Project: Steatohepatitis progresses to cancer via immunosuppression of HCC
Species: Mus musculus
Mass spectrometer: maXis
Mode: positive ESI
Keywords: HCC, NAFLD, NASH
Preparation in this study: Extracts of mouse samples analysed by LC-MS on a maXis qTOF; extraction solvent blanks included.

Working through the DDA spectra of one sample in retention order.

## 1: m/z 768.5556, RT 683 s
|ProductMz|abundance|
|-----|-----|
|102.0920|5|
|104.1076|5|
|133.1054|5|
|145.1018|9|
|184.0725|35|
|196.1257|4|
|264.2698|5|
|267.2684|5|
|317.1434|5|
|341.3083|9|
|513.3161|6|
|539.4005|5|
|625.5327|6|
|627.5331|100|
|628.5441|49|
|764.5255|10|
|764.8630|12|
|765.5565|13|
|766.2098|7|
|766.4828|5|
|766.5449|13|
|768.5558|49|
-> Ion formula C43H79NO8P+; adduct and structure open. Class: Glycerophospholipids.
Peaks: 768.5558 C43H79NO8P+ precursor; 628.5441 C37H75NO4P+ loss of C6H4O4; 627.5331 C41H71O4+ loss of C2H8NO4P; 625.5327 C38H74O4P+ loss of C5H5NO4; 267.2684 C18H35O+; 264.2698 C18H34N+; 184.0725 C5H15NO4P+; 145.1018 C11H13+; 104.1076 C5H14NO+; 102.0920 C5H12NO+

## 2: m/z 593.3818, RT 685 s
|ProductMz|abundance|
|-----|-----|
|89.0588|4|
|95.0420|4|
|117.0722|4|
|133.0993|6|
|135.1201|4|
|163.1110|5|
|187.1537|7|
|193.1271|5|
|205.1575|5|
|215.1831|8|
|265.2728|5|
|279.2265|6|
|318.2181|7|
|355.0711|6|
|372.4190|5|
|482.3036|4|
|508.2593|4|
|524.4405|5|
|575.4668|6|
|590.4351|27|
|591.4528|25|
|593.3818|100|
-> No confident match or formula.

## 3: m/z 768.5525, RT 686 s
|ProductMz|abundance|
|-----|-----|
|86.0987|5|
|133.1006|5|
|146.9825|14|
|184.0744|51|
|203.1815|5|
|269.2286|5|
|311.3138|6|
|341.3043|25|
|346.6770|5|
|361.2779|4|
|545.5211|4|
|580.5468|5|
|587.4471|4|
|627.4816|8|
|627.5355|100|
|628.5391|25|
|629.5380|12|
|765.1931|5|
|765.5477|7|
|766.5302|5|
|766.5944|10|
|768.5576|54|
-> Ion formula C43H79NO8P+; adduct and structure open.
Peaks: 768.5576 C43H79NO8P+ precursor; 627.5355 C41H71O4+ loss of C2H8NO4P; 587.4471 C40H59O3+ loss of C3H20NO5P; 580.5468 C40H70NO+ loss of C3H9O7P; 341.3043 C21H41O3+; 133.1006 C10H13+

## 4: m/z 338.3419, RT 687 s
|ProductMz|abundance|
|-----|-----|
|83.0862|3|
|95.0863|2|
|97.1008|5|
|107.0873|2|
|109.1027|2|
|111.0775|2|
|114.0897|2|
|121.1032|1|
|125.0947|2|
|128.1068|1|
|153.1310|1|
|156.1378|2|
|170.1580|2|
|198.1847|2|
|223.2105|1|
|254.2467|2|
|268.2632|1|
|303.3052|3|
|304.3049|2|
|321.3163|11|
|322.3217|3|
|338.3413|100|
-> C22H44NO+; most likely C22H43NO as [M+H]+. No structure assigned. Class: Fatty Acyls.
Peaks: 338.3413 C22H44NO+ precursor; 321.3163 C22H41O+ loss of NH3; 303.3052 C22H39+ loss of H2O + NH3; 268.2632 C17H34NO+ loss of C5H10; 254.2467 C16H32NO+ loss of C6H12; 198.1847 C12H24NO+ loss of C10H20; 156.1378 C9H18NO+ loss of C13H26; 128.1068 C7H14NO+; 97.1008 C7H13+; 95.0863 C7H11+; 83.0862 C6H11+

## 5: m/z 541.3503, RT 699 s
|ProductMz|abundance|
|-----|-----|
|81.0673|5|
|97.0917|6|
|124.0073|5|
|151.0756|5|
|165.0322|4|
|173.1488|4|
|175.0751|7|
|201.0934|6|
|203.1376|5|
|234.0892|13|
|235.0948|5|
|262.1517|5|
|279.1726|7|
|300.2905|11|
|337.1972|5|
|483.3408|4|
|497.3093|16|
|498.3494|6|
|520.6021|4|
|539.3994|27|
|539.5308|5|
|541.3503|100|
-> No annotation.
